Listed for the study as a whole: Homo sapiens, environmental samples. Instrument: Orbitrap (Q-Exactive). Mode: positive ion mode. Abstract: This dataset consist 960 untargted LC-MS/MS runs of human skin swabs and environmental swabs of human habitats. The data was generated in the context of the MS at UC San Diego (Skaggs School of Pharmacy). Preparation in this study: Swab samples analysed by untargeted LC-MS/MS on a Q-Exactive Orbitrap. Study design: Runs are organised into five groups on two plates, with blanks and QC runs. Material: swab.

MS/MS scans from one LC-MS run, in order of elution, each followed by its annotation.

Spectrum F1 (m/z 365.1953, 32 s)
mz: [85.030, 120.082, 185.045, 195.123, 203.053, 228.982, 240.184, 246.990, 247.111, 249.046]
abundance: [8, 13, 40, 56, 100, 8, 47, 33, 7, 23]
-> No confident match or formula.

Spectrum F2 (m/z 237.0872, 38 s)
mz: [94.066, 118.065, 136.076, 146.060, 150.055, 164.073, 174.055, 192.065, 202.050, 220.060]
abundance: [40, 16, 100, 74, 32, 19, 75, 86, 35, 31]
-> Putatively Formylkynurenine (C11H12N2O4, [M+H]+): NC(CC(=O)c1ccccc1NC=O)C(=O)O A positional isomer or stereoisomer could give the same spectrum.
Assigned peaks: 94.066 C6H8N+ | 118.065 C8H8N+ | 136.076 C8H10NO+ | 146.060 C9H8NO+ (loss of C2H5NO3) | 150.055 C8H8NO2+ (loss of C3H5NO2) | 174.055 C10H8NO2+ (loss of CH5NO2) | 192.065 C10H10NO3+ (loss of CH3NO) | 202.050 C11H8NO3+ (loss of H2O + NH3) | 220.060 C11H10NO4+ (loss of NH3)

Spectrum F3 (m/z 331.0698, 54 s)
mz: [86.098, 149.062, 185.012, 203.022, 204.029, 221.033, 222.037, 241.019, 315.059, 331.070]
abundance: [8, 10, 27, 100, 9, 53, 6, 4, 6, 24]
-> Not annotated.

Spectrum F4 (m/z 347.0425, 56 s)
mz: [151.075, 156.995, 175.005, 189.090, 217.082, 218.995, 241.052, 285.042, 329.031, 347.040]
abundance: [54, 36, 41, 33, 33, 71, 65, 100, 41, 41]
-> No confident match or formula.

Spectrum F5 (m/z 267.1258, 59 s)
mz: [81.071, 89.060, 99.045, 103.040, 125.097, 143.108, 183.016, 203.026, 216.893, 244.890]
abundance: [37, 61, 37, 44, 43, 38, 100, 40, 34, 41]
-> No annotation.

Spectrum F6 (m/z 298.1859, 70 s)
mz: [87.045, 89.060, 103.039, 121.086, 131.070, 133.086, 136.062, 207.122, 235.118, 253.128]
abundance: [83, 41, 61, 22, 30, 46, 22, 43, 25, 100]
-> Ion C12H28NO7+, likely [M+NH4]+ of C12H24O7; structure open.
Assigned peaks: 87.045 C4H7O2+ | 89.060 C4H9O2+ | 103.039 C4H7O3+ | 121.086 C5H13O3+ | 131.070 C6H11O3+ | 207.122 C9H19O5+ (loss of C3H9NO2) | 235.118 C10H19O6+ (loss of C2H9NO) | 253.128 C10H21O7+ (loss of C2H7N)
Structure candidates for C12H24O7 [M+NH4]+, most likely first: CCOC(=O)COCCOCCOCCOCCO 0.48 | none of these 0.52

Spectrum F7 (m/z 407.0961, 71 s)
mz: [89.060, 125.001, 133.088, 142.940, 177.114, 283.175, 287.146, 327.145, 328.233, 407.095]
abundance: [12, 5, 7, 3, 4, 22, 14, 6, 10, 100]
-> Unknown.

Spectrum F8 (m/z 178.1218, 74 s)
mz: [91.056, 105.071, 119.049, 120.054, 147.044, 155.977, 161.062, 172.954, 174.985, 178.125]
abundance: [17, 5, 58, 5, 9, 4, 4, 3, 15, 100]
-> Unassigned.

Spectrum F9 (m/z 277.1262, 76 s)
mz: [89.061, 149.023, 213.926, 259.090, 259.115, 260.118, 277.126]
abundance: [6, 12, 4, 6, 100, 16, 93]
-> Unassigned.

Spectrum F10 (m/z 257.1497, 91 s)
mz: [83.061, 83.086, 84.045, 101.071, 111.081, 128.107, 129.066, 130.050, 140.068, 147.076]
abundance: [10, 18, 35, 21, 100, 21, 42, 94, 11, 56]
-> Composition C12H21N2O4+; not identified further. Class: Carboxylic acids and derivatives.
Assigned peaks: 83.061 C4H7N2+ | 83.086 C6H11+ | 84.045 C4H6NO+ | 101.071 C4H9N2O+ | 111.081 C7H11O+ | 128.107 C7H14NO+ | 129.066 C5H9N2O2+ | 130.050 C5H8NO3+ | 147.076 C5H11N2O3+

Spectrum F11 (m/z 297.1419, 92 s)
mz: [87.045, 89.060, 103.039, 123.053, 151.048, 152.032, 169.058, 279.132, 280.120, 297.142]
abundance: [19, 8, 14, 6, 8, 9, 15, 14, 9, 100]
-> Ion C12H22N2NaO5+, likely [M+Na]+ of C12H22N2O5; structure open. Class: Carboxylic acids and derivatives.
Assigned peaks: 87.045 C4H7O2+ | 89.060 C4H9O2+ | 103.039 C4H7O3+ | 123.053 C4H8N2NaO+ | 151.048 C5H8N2NaO2+ | 152.032 C5H7NNaO3+ | 169.058 C5H10N2NaO3+ | 279.132 C12H20N2NaO4+ (loss of H2O) | 297.142 precursor

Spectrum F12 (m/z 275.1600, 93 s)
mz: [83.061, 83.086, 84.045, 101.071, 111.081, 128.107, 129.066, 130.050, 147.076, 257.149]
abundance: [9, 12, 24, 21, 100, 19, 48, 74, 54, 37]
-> Ion C12H23N2O5+, likely [M+H]+ of C12H22N2O5; structure open.
Assigned peaks: 83.061 C4H7N2+ | 83.086 C6H11+ | 84.045 C4H6NO+ | 101.071 C4H9N2O+ | 111.081 C7H11O+ | 128.107 C7H14NO+ | 129.066 C5H9N2O2+ | 130.050 C5H8NO3+ | 147.076 C5H11N2O3+ | 257.149 C12H21N2O4+ (loss of H2O)
Structure candidates for C12H22N2O5 [M+H]+, most likely first: N(2)-(3-hydroxy-3-methylhexanoyl)-glutamine, CCCC(C)(O)CC(=O)NC(CCC(N)=O)C(=O)O 0.30 | 5-amino-2-(3-hydroxyheptanoylamino)-5-oxopentanoic acid, CCCCC(O)CC(=O)NC(CCC(N)=O)C(=O)O (in silico) 0.03 | none of these 0.67

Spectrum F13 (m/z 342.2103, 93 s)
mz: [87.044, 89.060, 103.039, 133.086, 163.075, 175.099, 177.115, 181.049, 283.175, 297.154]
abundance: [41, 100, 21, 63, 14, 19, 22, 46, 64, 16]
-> Composition C14H32NO8+; not identified further.
Assigned peaks: 87.044 C4H7O2+ | 89.060 C4H9O2+ | 103.039 C4H7O3+ | 163.075 C10H11O2+ | 175.099 C11H13NO+• | 177.115 C11H15NO+• | 181.049 C9H9O4+ | 283.175 C12H27O7+ (loss of C2H5NO) | 297.154 C12H25O8+ (loss of C2H7N)

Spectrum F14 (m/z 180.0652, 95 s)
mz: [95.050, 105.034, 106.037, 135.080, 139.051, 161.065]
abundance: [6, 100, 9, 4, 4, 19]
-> Composition C9H10NO3+; not identified further. Class: Benzene and substituted derivatives.
Assigned peaks: 95.050 C6H7O+ (loss of C3H3NO2) | 105.034 C7H5O+ (loss of C2H5NO2)

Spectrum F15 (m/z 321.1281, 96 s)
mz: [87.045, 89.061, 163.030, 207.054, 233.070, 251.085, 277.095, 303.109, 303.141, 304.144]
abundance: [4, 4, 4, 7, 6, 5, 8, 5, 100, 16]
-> No confident match or formula.

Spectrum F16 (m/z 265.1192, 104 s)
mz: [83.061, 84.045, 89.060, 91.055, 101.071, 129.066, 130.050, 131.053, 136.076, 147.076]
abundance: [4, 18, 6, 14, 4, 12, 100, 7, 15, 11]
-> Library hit: Phenylacetylglutamine; C13H16N2O4; [M+H]+; NC(=O)CCC(NC(=O)Cc1ccccc1)C(=O)O. Compound class: Organic acids and derivatives / Carboxylic acids and derivatives.
Assigned peaks: 83.061 C4H7N2+ | 84.045 C4H6NO+ | 91.055 C7H7+ benzyl/tropylium | 101.071 C4H9N2O+ | 129.066 C5H9N2O2+ | 130.050 C5H8NO3+ | 136.076 C8H10NO+ | 147.076 C5H11N2O3+

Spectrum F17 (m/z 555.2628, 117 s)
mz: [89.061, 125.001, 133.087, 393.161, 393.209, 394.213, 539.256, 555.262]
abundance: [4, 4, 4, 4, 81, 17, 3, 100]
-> Ion C22H44NaO14+, likely [M+Na]+ of C22H44O14; structure open. Class: Organooxygen compounds. This ion alone may not settle the call.
Assigned peaks: 393.161 C13H29O13+ | 393.209 C16H34NaO9+ | 555.262 precursor

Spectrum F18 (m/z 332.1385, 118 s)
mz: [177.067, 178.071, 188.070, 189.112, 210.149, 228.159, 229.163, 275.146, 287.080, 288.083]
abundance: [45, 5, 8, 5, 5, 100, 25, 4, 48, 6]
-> Unknown.

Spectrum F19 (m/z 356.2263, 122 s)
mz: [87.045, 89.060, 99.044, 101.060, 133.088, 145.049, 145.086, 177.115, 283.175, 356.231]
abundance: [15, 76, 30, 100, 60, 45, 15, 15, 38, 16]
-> Ion C15H34NO8+, likely [M+NH4]+ of C15H30O8; structure open. Class: Organooxygen compounds.
Assigned peaks: 87.045 C4H7O2+ | 89.060 C4H9O2+ | 99.044 C5H7O2+ | 101.060 C5H9O2+ | 145.049 C6H9O4+ | 145.086 C7H13O3+ | 177.115 C11H15NO+• | 283.175 C12H27O7+ (loss of C3H7NO) | 356.231 precursor
Structure candidates for C15H30O8 [M+NH4]+, most likely first: OCCOCCOCCOCCOCCOCCOCC1CO1 0.12 | O=CCCOCCOCCOCCOCCOCCOCCO (in silico) 0.06 | CC(=O)COCCOCCOCCOCCOCCOCCO (in silico) 0.04 | none of these 0.78

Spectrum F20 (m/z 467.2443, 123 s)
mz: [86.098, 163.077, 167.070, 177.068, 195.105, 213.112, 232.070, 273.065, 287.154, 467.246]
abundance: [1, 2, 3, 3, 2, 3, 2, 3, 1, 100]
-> Unassigned.

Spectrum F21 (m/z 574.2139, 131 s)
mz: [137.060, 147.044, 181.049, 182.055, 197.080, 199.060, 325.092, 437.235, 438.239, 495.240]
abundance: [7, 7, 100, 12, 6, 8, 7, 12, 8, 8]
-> Ion C25H36NO14+, likely [M+NH4]+ of C25H32O14; structure open. Class: Tannins.
Assigned peaks: 137.060 C8H9O2+ | 147.044 C9H7O2+ | 181.049 C9H9O4+ | 197.080 C10H13O4+ | 199.060 C9H11O5+ | 325.092 C15H17O8+

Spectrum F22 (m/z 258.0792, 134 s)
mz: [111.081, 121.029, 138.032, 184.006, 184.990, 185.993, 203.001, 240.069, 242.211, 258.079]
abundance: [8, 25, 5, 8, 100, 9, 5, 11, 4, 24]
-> Ion C11H16NO4S+, likely [M+H]+ of C11H15NO4S; structure open. Class: Benzene and substituted derivatives.
Assigned peaks: 111.081 C7H11O+ | 121.029 C7H5O2+ | 184.006 C7H6NO3S+ (loss of C4H10O) | 184.990 C7H5O4S+ (loss of C4H11N) | 240.069 C11H14NO3S+ (loss of H2O) | 258.079 precursor

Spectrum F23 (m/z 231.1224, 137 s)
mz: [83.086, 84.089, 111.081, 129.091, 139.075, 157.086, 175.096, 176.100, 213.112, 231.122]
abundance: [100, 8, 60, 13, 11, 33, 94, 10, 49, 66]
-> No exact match. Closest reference: Suberyl glycine, O=C(O)CCCCCCC(O)=NCC(=O)O ([M+H]+ 232.1179), shifted by -0.9952 (+CH -N). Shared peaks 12, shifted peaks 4. So [M+H]+ of C11H18O5. The formula is firmer than the structure.
Assigned peaks: 83.086 C6H11+ | 111.081 C7H11O+ | 129.091 C7H13O2+ | 139.075 C8H11O2+ (loss of C3H8O3) | 157.086 C8H13O3+ (loss of C3H6O2) | 175.096 C8H15O4+ (loss of C3H4O) | 213.112 C11H17O4+ (loss of H2O) | 231.122 precursor

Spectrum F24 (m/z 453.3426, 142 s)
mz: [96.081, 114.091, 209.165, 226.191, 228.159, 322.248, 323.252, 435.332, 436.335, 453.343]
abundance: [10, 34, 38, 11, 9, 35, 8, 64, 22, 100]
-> Composition C24H45N4O4+; not identified further.
Assigned peaks: 96.081 C6H10N+ | 114.091 C6H12NO+ | 209.165 C12H21N2O+ | 226.191 C12H24N3O+ | 228.159 C12H22NO3+ | 322.248 C18H32N3O2+ | 435.332 C24H43N4O3+ (loss of H2O) | 453.343 precursor

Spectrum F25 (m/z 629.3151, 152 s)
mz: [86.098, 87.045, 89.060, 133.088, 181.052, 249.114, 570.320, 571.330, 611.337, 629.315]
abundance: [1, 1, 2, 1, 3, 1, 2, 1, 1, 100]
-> No confident match or formula.

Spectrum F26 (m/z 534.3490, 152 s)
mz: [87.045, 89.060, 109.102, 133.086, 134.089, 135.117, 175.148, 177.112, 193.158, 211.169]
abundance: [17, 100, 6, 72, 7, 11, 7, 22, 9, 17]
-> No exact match. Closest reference: undecaethylene glycol, OCCOCCOCCOCCOCCOCCOCCOCCOCCOCCOCCO ([M+NH4]+ 520.3328), shifted by +14.0157 (+CH2). 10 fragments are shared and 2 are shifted. Formula C23H48O12, [M+NH4]+. Suggests one more CH2 (methylated form or homolog). The link is tentative.
Assigned peaks: 87.045 C4H7O2+ | 89.060 C4H9O2+ | 177.112 C8H17O4+

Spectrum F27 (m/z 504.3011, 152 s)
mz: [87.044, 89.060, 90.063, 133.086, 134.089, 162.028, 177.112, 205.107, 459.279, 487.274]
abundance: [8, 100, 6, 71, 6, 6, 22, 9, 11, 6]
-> Ion C21H46NO12+, likely [M+NH4]+ of C21H42O12; structure open. Class: Carboxylic acids and derivatives.
Assigned peaks: 87.044 C4H7O2+ | 89.060 C4H9O2+ | 177.112 C8H17O4+ | 205.107 C9H17O5+ | 459.279 C20H43O11+ (loss of CH3NO) | 487.274 C21H43O12+ (loss of NH3)
Structure candidates for C21H42O12 [M+NH4]+, most likely first: O=C(O)CCOCCOCCOCCOCCOCCOCCOCCOCCOCCO 0.15 | COC(=O)COCCOCCOCCOCCOCCOCCOCCOCCOCCO 0.07 | none of these 0.78

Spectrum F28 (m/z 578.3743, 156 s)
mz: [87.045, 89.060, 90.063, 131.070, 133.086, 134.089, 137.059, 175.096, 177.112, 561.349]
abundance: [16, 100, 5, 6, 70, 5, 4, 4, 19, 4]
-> Ion C25H56NO13+, likely [M+NH4]+ of C25H52O13; structure open. Class: Organooxygen compounds.
Assigned peaks: 87.045 C4H7O2+ | 89.060 C4H9O2+ | 131.070 C6H11O3+ | 177.112 C8H17O4+ | 561.349 C25H53O13+ (loss of NH3)
Structure candidates for C25H52O13 [M+NH4]+, most likely first: COCCOCCOCCOCCOCCOCCOCCOCCOCCOCCOCCOCCO 0.30 | CC(O)COCCOCCOCCOCCOCCOCCOCCOCCOCCOCCOCCO 0.13 | OCCCOCCOCCOCCOCCOCCOCCOCCOCCOCCOCCOCCO (in silico) 0.04 | none of these 0.53

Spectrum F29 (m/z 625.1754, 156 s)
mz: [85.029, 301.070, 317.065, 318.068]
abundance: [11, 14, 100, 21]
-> [M+H]+ of isorhamnetin-3-O-rutinoside (C28H32O16); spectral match. COc1cc(-c2oc3cc(O)cc(O)c3c(=O)c2OC2OC(COC3OC(C)C(O)C(O)C3O)C(O)C(O)C2O)ccc1O The isomer Isorhamnetin 3-O-neohesperidoside (COc1cc(-c2oc3cc(O)cc(O)c3c(=O)c2OC2OC(CO)C(O)C(O)C2OC2OC(C)C(O)C(O)C2O)ccc1O) fits about as well. Class: Phenylpropanoids and polyketides / Flavonoids.
Assigned peaks: 85.029 C4H5O2+ | 317.065 C16H13O7+

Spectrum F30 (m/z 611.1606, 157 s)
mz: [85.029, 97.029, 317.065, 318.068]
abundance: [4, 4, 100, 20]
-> Composition C27H31O16+; not identified further. Class: Flavonoids.
Assigned peaks: 85.029 C4H5O2+ | 97.029 C5H5O2+ | 317.065 C16H13O7+
